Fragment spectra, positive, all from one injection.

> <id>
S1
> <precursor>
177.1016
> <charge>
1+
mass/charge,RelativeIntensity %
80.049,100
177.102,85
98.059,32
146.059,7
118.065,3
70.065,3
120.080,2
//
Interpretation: [M+H]+ of cotinine (C10H12N2O); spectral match. CN1C(=O)CCC1c1cccnc1. Class: Organoheterocyclic compounds / Pyridines and derivatives. tR 3.3 min.
Peak formulas, by exact mass: 70.065 C4H8N+ pyrrolinium (proline/pyrrolidine immonium); 80.049 C5H6N+ (*c1cccnc1); 98.059 C5H8NO+ (*C1CCC(=O)N1C); 118.065 C8H8N+ loss of C2H5NO; 120.080 C8H10N+ loss of C2H3NO; 146.059 C9H8NO+ loss of CH5N; 177.102 precursor

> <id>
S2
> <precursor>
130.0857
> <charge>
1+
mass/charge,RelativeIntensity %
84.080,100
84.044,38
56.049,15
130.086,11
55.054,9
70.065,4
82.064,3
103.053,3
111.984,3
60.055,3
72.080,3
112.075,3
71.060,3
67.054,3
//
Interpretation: Ion formula C6H12NO2+; adduct and structure open. tR 3.2 min.
Peak formulas, by exact mass: 55.054 C4H7+ loss of C2H5NO2; 56.049 C3H6N+ loss of C3H6O2; 70.065 C4H8N+ loss of C2H4O2; 84.044 C4H6NO+ loss of C2H6O; 84.080 C5H10N+ loss of CH2O2; 130.086 precursor

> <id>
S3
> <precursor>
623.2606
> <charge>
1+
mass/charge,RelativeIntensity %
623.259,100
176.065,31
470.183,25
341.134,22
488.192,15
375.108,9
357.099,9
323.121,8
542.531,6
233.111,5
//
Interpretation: Not annotated. tR 3.3 min.

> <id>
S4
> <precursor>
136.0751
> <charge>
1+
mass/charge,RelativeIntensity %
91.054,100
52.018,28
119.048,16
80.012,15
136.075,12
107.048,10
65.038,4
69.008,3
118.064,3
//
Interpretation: Ion formula C8H10NO+; adduct and structure open. Likely class: Phenols. Possibly formed in the source. tR 3.3 min.
Peak formulas, by exact mass: 52.018 C3H2N+ loss of C5H8O; 65.038 C5H5+ loss of C3H5NO; 80.012 C4H2NO+ loss of C4H8; 91.054 C7H7+ loss of CH3NO; 107.048 C7H7O+ loss of CH3N; 119.048 C8H7O+ loss of NH3; 136.075 precursor

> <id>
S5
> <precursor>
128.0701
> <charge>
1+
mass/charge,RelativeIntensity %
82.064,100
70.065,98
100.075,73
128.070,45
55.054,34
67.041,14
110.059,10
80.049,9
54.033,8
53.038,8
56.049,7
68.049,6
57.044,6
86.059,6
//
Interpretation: Ion formula C6H10NO2+; adduct and structure open. tR 3.3 min.
Peak formulas, by exact mass: 53.038 C4H5+ loss of C2H5NO2; 54.033 C3H4N+ loss of C3H6O2; 55.054 C4H7+ loss of C2H3NO2; 56.049 C3H6N+ loss of C3H4O2; 68.049 C4H6N+ loss of C2H4O2; 70.065 C4H8N+ loss of C2H2O2; 80.049 C5H6N+ loss of CH4O2; 82.064 C5H8N+ loss of CH2O2; 86.059 C4H8NO+ loss of C2H2O; 100.075 C5H10NO+ loss of CO; 110.059 C6H8NO+ loss of H2O; 128.070 precursor

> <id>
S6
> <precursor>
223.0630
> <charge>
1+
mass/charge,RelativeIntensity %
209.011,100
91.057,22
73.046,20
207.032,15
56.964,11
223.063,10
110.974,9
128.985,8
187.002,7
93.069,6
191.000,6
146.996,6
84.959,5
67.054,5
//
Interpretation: No annotation. tR 3.2 min.

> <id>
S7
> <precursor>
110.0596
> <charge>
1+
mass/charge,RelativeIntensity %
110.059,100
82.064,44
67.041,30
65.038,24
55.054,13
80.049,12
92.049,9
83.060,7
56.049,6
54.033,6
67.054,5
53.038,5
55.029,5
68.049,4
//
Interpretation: Ion formula C6H8NO+; adduct and structure open. tR 3.2 min.
Peak formulas, by exact mass: 53.038 C4H5+ loss of C2H3NO; 54.033 C3H4N+ loss of C3H4O; 55.054 C4H7+ loss of C2HNO; 56.049 C3H6N+ loss of C3H2O; 65.038 C5H5+ loss of CH3NO; 67.054 C5H7+ loss of HNCO; 68.049 C4H6N+ loss of C2H2O; 80.049 C5H6N+ loss of CH2O; 82.064 C5H8N+ loss of CO; 92.049 C6H6N+ loss of H2O; 110.059 precursor

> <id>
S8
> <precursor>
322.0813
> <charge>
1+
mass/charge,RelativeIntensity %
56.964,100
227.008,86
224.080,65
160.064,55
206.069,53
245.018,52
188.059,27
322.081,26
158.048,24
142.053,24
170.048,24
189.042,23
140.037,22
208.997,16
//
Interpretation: No annotation. tR 3.3 min.

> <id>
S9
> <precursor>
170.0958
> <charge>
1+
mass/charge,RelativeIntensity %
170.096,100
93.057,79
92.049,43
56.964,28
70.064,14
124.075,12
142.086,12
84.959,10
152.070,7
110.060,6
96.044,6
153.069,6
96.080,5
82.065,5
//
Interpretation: Ion formula C12H12N+; adduct and structure open. tR 3.4 min.
Peak formulas, by exact mass: 70.064 C4H8N+ loss of C8H4; 82.065 C5H8N+ loss of C7H4; 92.049 C6H6N+ loss of C6H6; 93.057 C6H7N+•; 153.069 C12H9+ loss of NH3; 170.096 precursor

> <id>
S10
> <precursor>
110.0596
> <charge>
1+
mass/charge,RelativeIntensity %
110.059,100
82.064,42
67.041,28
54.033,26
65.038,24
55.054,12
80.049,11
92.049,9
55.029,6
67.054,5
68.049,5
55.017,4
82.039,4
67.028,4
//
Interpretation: Ion formula C6H8NO+; adduct and structure open. tR 3.4 min.
Peak formulas, by exact mass: 54.033 C3H4N+ loss of C3H4O; 55.017 C3H3O+ loss of C3H5N; 55.054 C4H7+ loss of C2HNO; 65.038 C5H5+ loss of CH3NO; 67.054 C5H7+ loss of HNCO; 68.049 C4H6N+ loss of C2H2O; 80.049 C5H6N+ loss of CH2O; 82.064 C5H8N+ loss of CO; 92.049 C6H6N+ loss of H2O; 110.059 precursor

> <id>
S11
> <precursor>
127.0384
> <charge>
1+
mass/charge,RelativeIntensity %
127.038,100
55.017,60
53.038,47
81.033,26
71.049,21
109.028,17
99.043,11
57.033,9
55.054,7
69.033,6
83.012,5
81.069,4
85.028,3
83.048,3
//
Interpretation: Ion formula C6H7O3+; adduct and structure open. tR 3.2 min.
Peak formulas, by exact mass: 53.038 C4H5+ loss of C2H2O3; 55.017 C3H3O+ loss of C3H4O2; 55.054 C4H7+ loss of C2O3; 57.033 C3H5O+ loss of C3H2O2; 69.033 C4H5O+ loss of C2H2O2; 71.049 C4H7O+ loss of C2O2; 81.033 C5H5O+ loss of CH2O2; 83.012 C4H3O2+ loss of C2H4O; 83.048 C5H7O+ loss of CO2; 85.028 C4H5O2+ loss of C2H2O; 99.043 C5H7O2+ loss of CO; 109.028 C6H5O2+ loss of H2O; 127.038 precursor

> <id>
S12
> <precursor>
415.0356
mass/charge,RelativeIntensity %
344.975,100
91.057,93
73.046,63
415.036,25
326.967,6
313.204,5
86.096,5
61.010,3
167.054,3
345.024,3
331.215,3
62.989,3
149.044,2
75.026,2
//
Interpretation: Unassigned. tR 3.3 min.

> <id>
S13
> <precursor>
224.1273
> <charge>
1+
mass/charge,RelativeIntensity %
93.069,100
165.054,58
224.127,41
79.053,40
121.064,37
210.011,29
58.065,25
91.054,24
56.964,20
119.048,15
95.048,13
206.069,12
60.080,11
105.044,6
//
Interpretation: Ion formula C12H18NO3+; adduct and structure open. tR 3.3 min.
Ranked candidates for C12H18NO3 [M]+: tyrosine betaine, C[N+](C)(C)C(Cc1ccc(O)cc1)C(=O)O, p=0.10; C[N+](C)(C)CC(OC(=O)O)c1ccccc1 (in silico), p=0.05; not listed, p=0.85
Peak formulas, by exact mass: 58.065 C3H8N+ loss of C9H10O3; 60.080 C3H10N+ loss of C9H8O3; 79.053 C6H7+ loss of C6H11NO3; 91.054 C7H7+ loss of C5H11NO3; 93.069 C7H9+ loss of C5H9NO3; 95.048 C6H7O+ loss of C6H11NO2; 119.048 C8H7O+ loss of C4H11NO2; 121.064 C8H9O+ loss of C4H9NO2; 165.054 C9H9O3+ loss of C3H9N; 224.127 precursor

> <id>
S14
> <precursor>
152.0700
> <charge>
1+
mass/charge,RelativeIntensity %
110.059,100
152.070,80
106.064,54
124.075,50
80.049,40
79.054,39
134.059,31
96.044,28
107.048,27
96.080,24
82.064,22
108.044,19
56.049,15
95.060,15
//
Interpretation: Ion formula C8H10NO2+; adduct and structure open. tR 3.4 min.
Ranked candidates for C8H11NO3 [M+H-H2O]+: 1-(2-hydroxyethyl)-5-(hydroxymethyl)pyrrole-2-carbaldehyde, O=Cc1ccc(CO)n1CCO, p=0.15; not listed, p=0.85
Peak formulas, by exact mass: 56.049 C3H6N+ loss of C5H4O2; 79.054 C6H7+ loss of C2H3NO2; 80.049 C5H6N+ loss of C3H4O2; 82.064 C5H8N+ loss of C3H2O2; 96.044 C5H6NO+ loss of C3H4O; 96.080 C6H10N+ loss of C2O2; 106.064 C7H8N+ loss of CH2O2; 107.048 C7H7O+ loss of CH3NO; 108.044 C6H6NO+ loss of C2H4O; 110.059 C6H8NO+ loss of C2H2O; 124.075 C7H10NO+ loss of CO; 134.059 C8H8NO+ loss of H2O; 152.070 precursor

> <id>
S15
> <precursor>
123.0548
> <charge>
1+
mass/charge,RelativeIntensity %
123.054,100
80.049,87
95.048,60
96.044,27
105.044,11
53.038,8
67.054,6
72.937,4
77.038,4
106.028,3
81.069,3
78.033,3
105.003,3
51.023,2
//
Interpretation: C6H6N2O, [M+H]+: Nicotinamide or an isomer (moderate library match). NC(=O)c1cccnc1 Could also be Isonicotinamide (NC(=O)c1ccncc1). (Organoheterocyclic compounds / Pyridines and derivatives). tR 3.4 min.
Peak formulas, by exact mass: 53.038 C4H5+ loss of C2H2N2O; 78.033 C5H4N+ loss of CH3NO; 80.049 C5H6N+ loss of HNCO; 96.044 C5H6NO+ loss of HCN; 105.044 C6H5N2+ loss of H2O; 106.028 C6H4NO+ loss of NH3; 123.054 precursor

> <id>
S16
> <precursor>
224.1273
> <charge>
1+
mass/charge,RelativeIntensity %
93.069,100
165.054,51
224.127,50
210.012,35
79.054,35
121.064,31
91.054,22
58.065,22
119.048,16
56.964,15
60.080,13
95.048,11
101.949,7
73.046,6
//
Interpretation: Ion formula C12H18NO3+; adduct and structure open. tR 3.5 min.
Ranked candidates for C12H18NO3 [M]+: tyrosine betaine, C[N+](C)(C)C(Cc1ccc(O)cc1)C(=O)O, p=0.10; C[N+](C)(C)CC(OC(=O)O)c1ccccc1 (in silico), p=0.05; not listed, p=0.85
Peak formulas, by exact mass: 58.065 C3H8N+ loss of C9H10O3; 60.080 C3H10N+ loss of C9H8O3; 79.054 C6H7+ loss of C6H11NO3; 91.054 C7H7+ loss of C5H11NO3; 93.069 C7H9+ loss of C5H9NO3; 95.048 C6H7O+ loss of C6H11NO2; 119.048 C8H7O+ loss of C4H11NO2; 121.064 C8H9O+ loss of C4H9NO2; 165.054 C9H9O3+ loss of C3H9N; 224.127 precursor

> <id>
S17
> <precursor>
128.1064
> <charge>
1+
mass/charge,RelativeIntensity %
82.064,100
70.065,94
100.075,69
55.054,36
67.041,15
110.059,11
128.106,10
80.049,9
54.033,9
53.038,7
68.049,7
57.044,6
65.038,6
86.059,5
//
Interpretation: Ion formula C7H14NO+; adduct and structure open. tR 3.4 min.
Peak formulas, by exact mass: 53.038 C4H5+ loss of C3H9NO; 54.033 C3H4N+ loss of C4H10O; 55.054 C4H7+ loss of C3H7NO; 65.038 C5H5+ loss of C2H9NO; 68.049 C4H6N+ loss of C3H8O; 70.065 C4H8N+ loss of C3H6O; 80.049 C5H6N+ loss of C2H8O; 82.064 C5H8N+ loss of C2H6O; 86.059 C4H8NO+ loss of C3H6; 100.075 C5H10NO+ loss of C2H4; 128.106 precursor

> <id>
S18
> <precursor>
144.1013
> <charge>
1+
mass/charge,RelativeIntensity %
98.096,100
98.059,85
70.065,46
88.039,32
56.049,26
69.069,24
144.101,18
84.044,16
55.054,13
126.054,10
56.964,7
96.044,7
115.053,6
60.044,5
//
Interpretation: Ion formula C7H14NO2+; adduct and structure open. tR 3.3 min.
Peak formulas, by exact mass: 55.054 C4H7+ loss of C3H7NO2; 56.049 C3H6N+ loss of C4H8O2; 60.044 C2H6NO+ loss of C5H8O; 69.069 C5H9+ loss of C2H5NO2; 70.065 C4H8N+ loss of C3H6O2; 84.044 C4H6NO+ loss of C3H8O; 88.039 C3H6NO2+ loss of C4H8; 96.044 C5H6NO+ loss of C2H8O; 98.059 C5H8NO+ loss of C2H6O; 98.096 C6H12N+ loss of CH2O2; 144.101 precursor

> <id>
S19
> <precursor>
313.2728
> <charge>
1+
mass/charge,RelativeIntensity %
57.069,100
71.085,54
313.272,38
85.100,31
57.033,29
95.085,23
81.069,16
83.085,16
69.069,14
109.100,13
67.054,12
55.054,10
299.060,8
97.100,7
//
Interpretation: Ion formula C19H37O3+; adduct and structure open. Likely class: Glycerolipids. tR 3.4 min.
Peak formulas, by exact mass: 55.054 C4H7+; 57.033 C3H5O+; 57.069 C4H9+; 67.054 C5H7+; 69.069 C5H9+; 71.085 C5H11+; 81.069 C6H9+; 83.085 C6H11+; 85.100 C6H13+; 95.085 C7H11+; 97.100 C7H13+; 109.100 C8H13+; 313.272 precursor

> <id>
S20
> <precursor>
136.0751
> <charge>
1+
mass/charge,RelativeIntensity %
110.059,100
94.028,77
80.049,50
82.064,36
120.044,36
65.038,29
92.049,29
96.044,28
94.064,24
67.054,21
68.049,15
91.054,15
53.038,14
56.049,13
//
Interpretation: Ion formula C8H10NO+; adduct and structure open. Possibly formed in the source. tR 3.3 min.
Peak formulas, by exact mass: 53.038 C4H5+ loss of C4H5NO; 56.049 C3H6N+ loss of C5H4O; 65.038 C5H5+ loss of C3H5NO; 67.054 C5H7+ loss of C3H3NO; 68.049 C4H6N+ loss of C4H4O; 80.049 C5H6N+ loss of C3H4O; 82.064 C5H8N+ loss of C3H2O; 91.054 C7H7+ loss of CH3NO; 92.049 C6H6N+ loss of C2H4O; 94.028 C5H4NO+ loss of C3H6; 94.064 C6H8N+ loss of C2H2O; 96.044 C5H6NO+ loss of C3H4; 110.059 C6H8NO+ loss of C2H2; 120.044 C7H6NO+ loss of CH4

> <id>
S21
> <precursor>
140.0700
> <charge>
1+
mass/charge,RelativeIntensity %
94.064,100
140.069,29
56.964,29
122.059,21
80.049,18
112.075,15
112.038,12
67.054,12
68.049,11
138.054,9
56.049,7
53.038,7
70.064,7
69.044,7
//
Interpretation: Ion formula C7H10NO2+; adduct and structure open. tR 3.2 min.
Ranked candidates: deferiprone, Cc1c(O)c(=O)ccn1C as [M+H]+, p=0.07; 5-(hydroxymethyl)-1-methylpyrrole-2-carbaldehyde, Cn1c(C=O)ccc1CO as [M+H]+, p=0.06; 1,4-dimethylpyridin-1-ium-2,3-diol, Cc1cc[n+](C)c(O)c1O as [M+H]+, p=0.03; not listed, p=0.84
Peak formulas, by exact mass: 53.038 C4H5+ loss of C3H5NO2; 56.049 C3H6N+ loss of C4H4O2; 67.054 C5H7+ loss of C2H3NO2; 68.049 C4H6N+ loss of C3H4O2; 70.064 C4H8N+ loss of C3H2O2; 80.049 C5H6N+ loss of C2H4O2; 94.064 C6H8N+ loss of CH2O2; 112.038 C5H6NO2+ loss of C2H4; 112.075 C6H10NO+ loss of CO; 122.059 C7H8NO+ loss of H2O; 140.069 precursor

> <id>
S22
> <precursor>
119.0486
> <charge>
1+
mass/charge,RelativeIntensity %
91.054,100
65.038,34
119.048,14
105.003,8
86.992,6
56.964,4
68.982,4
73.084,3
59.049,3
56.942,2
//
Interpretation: Ion formula C8H7O+; adduct and structure open. Possibly formed in the source. tR 3.2 min.
Peak formulas, by exact mass: 65.038 C5H5+ loss of C3H2O; 91.054 C7H7+ loss of CO; 119.048 precursor

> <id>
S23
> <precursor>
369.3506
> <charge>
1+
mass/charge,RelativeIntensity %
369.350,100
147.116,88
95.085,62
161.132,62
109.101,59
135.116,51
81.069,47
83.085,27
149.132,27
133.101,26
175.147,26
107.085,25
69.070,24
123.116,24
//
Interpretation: Ion formula C27H45+; adduct and structure open. Likely class: Steroids and steroid derivatives. tR 3.2 min.
Peak formulas, by exact mass: 69.070 C5H9+; 81.069 C6H9+; 83.085 C6H11+; 95.085 C7H11+; 107.085 C8H11+; 109.101 C8H13+; 123.116 C9H15+; 133.101 C10H13+; 135.116 C10H15+; 147.116 C11H15+; 149.132 C11H17+; 161.132 C12H17+; 175.147 C13H19+ loss of C14H26; 369.350 precursor

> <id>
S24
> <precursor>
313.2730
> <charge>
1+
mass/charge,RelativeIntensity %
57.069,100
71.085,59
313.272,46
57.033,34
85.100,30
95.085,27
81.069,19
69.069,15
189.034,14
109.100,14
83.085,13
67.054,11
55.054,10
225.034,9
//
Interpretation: Ion formula C19H37O3+; adduct and structure open. Likely class: Glycerolipids. tR 3.2 min.
Peak formulas, by exact mass: 55.054 C4H7+; 57.033 C3H5O+; 57.069 C4H9+; 67.054 C5H7+; 69.069 C5H9+; 71.085 C5H11+; 81.069 C6H9+; 83.085 C6H11+; 85.100 C6H13+; 95.085 C7H11+; 109.100 C8H13+; 313.272 precursor

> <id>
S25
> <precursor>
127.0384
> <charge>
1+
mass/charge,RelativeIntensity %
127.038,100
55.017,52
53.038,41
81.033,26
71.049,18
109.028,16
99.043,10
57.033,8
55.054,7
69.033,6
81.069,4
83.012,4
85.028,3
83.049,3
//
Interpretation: Ion formula C6H7O3+; adduct and structure open. tR 3.5 min.
Peak formulas, by exact mass: 53.038 C4H5+ loss of C2H2O3; 55.017 C3H3O+ loss of C3H4O2; 55.054 C4H7+ loss of C2O3; 57.033 C3H5O+ loss of C3H2O2; 69.033 C4H5O+ loss of C2H2O2; 71.049 C4H7O+ loss of C2O2; 81.033 C5H5O+ loss of CH2O2; 83.012 C4H3O2+ loss of C2H4O; 83.049 C5H7O+ loss of CO2; 85.028 C4H5O2+ loss of C2H2O; 99.043 C5H7O2+ loss of CO; 109.028 C6H5O2+ loss of H2O; 127.038 precursor

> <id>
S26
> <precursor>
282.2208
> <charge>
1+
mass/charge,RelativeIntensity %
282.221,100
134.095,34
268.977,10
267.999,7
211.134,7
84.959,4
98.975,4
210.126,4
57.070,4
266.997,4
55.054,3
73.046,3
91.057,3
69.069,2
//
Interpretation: Ion formula C20H28N+; adduct and structure open. tR 3.4 min.
Ranked candidates for C20H27N [M+H]+: N-phenyl-4-(2,4,4-trimethylpentan-2-yl)aniline, CC(C)(C)CC(C)(C)c1ccc(Nc2ccccc2)cc1, p=0.14; DBDPA, CC(C)(C)c1ccc(Nc2ccc(C(C)(C)C)cc2)cc1, p=0.04; not listed, p=0.82
Peak formulas, by exact mass: 55.054 C4H7+; 57.070 C4H9+; 69.069 C5H9+; 134.095 C9H12N+ loss of C11H16; 210.126 C15H16N+ loss of C5H12; 211.134 C15H17N+•; 282.221 precursor

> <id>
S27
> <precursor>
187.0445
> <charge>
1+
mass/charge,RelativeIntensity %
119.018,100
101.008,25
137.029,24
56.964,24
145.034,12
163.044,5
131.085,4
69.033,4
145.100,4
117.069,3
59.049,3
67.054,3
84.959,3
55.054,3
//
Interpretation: No annotation. tR 3.2 min.

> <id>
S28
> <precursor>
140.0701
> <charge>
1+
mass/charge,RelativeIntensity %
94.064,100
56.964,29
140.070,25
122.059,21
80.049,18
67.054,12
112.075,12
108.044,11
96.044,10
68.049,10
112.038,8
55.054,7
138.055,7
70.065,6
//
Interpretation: Ion formula C7H10NO2+; adduct and structure open. tR 3.4 min.
Ranked candidates: deferiprone, Cc1c(O)c(=O)ccn1C as [M+H]+, p=0.07; 5-(hydroxymethyl)-1-methylpyrrole-2-carbaldehyde, Cn1c(C=O)ccc1CO as [M+H]+, p=0.06; 1,4-dimethylpyridin-1-ium-2,3-diol, Cc1cc[n+](C)c(O)c1O as [M+H]+, p=0.03; not listed, p=0.84
Peak formulas, by exact mass: 55.054 C4H7+ loss of C3H3NO2; 67.054 C5H7+ loss of C2H3NO2; 68.049 C4H6N+ loss of C3H4O2; 70.065 C4H8N+ loss of C3H2O2; 80.049 C5H6N+ loss of C2H4O2; 94.064 C6H8N+ loss of CH2O2; 96.044 C5H6NO+ loss of C2H4O; 108.044 C6H6NO+ loss of CH4O; 112.038 C5H6NO2+ loss of C2H4; 112.075 C6H10NO+ loss of CO; 122.059 C7H8NO+ loss of H2O; 140.070 precursor

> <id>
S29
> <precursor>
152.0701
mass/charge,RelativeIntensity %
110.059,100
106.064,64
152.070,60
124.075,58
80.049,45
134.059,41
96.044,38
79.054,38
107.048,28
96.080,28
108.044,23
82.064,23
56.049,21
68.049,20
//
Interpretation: Unknown. tR 3.2 min.

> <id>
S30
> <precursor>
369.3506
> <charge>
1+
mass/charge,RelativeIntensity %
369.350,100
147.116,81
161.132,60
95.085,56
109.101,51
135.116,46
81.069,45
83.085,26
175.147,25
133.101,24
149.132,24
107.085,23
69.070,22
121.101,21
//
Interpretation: Ion formula C27H45+; adduct and structure open. Likely class: Steroids and steroid derivatives. tR 3.4 min.
Peak formulas, by exact mass: 69.070 C5H9+; 81.069 C6H9+; 83.085 C6H11+; 95.085 C7H11+; 107.085 C8H11+; 109.101 C8H13+; 121.101 C9H13+; 133.101 C10H13+; 135.116 C10H15+; 147.116 C11H15+; 149.132 C11H17+; 161.132 C12H17+; 175.147 C13H19+ loss of C14H26; 369.350 precursor

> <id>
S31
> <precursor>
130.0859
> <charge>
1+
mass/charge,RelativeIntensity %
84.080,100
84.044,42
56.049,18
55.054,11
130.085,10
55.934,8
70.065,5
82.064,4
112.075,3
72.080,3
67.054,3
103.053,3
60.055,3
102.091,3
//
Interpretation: Level 3: related to the [M+H]+ ion of 5-propyloxolan-2-one, CCCC1CCC(=O)O1, with +N -CH (+0.9952 Da). Ion C6H12NO2+, neutral C6H11NO2. The formula is firmer than the structure. tR 3.4 min.
Peak formulas, by exact mass: 55.054 C4H7+ loss of C2H5NO2; 56.049 C3H6N+ loss of C3H6O2; 70.065 C4H8N+ loss of C2H4O2; 84.044 C4H6NO+ loss of C2H6O; 84.080 C5H10N+ loss of CH2O2; 112.075 C6H10NO+ loss of H2O; 130.085 precursor

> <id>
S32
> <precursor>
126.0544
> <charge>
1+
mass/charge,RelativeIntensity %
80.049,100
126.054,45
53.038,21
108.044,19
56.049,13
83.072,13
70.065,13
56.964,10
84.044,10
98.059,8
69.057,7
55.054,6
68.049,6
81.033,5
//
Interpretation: Ion C6H8NO2+, likely [M+H]+ of C6H7NO2; structure open. tR 3.3 min.
Ranked candidates for C6H7NO2 [M+H]+: 4-Aminocatechol, Nc1ccc(O)c(O)c1, p=0.12; 4-iminocyclohexa-1,5-diene-1,3-diol, N=C1C=CC(O)=CC1O, p=0.04; 3-aminobenzene-1,2-diol, Nc1cccc(O)c1O, p=0.03; not listed, p=0.81
Peak formulas, by exact mass: 53.038 C4H5+ loss of C2H3NO2; 55.054 C4H7+ loss of C2HNO2; 56.049 C3H6N+ loss of C3H2O2; 68.049 C4H6N+ loss of C2H2O2; 70.065 C4H8N+ loss of C2O2; 80.049 C5H6N+ loss of CH2O2; 81.033 C5H5O+ loss of CH3NO; 84.044 C4H6NO+ loss of C2H2O; 98.059 C5H8NO+ loss of CO; 108.044 C6H6NO+ loss of H2O; 126.054 precursor

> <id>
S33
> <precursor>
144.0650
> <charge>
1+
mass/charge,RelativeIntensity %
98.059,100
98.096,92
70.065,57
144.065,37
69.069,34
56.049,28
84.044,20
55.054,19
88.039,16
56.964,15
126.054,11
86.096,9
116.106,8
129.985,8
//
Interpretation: Ion formula C6H10NO3+; adduct and structure open. tR 3.2 min.
Peak formulas, by exact mass: 55.054 C4H7+ loss of C2H3NO3; 56.049 C3H6N+ loss of C3H4O3; 69.069 C5H9+ loss of CHNO3; 70.065 C4H8N+ loss of C2H2O3; 84.044 C4H6NO+ loss of C2H4O2; 88.039 C3H6NO2+ loss of C3H4O; 98.059 C5H8NO+ loss of CH2O2; 126.054 C6H8NO2+ loss of H2O; 144.065 precursor

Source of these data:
Sample origin: Homo sapiens
Mass spectrometer: Orbitrap Fusion Lumos
Study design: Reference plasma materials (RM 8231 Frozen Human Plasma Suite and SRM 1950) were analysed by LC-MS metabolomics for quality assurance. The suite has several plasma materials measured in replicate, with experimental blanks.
Group: suite 1 material C
Material: plasma (NIST RM 8231 suite)
Extract: cold ethanol protein precipitation
Method: C18 HSS T3, positive mode
Data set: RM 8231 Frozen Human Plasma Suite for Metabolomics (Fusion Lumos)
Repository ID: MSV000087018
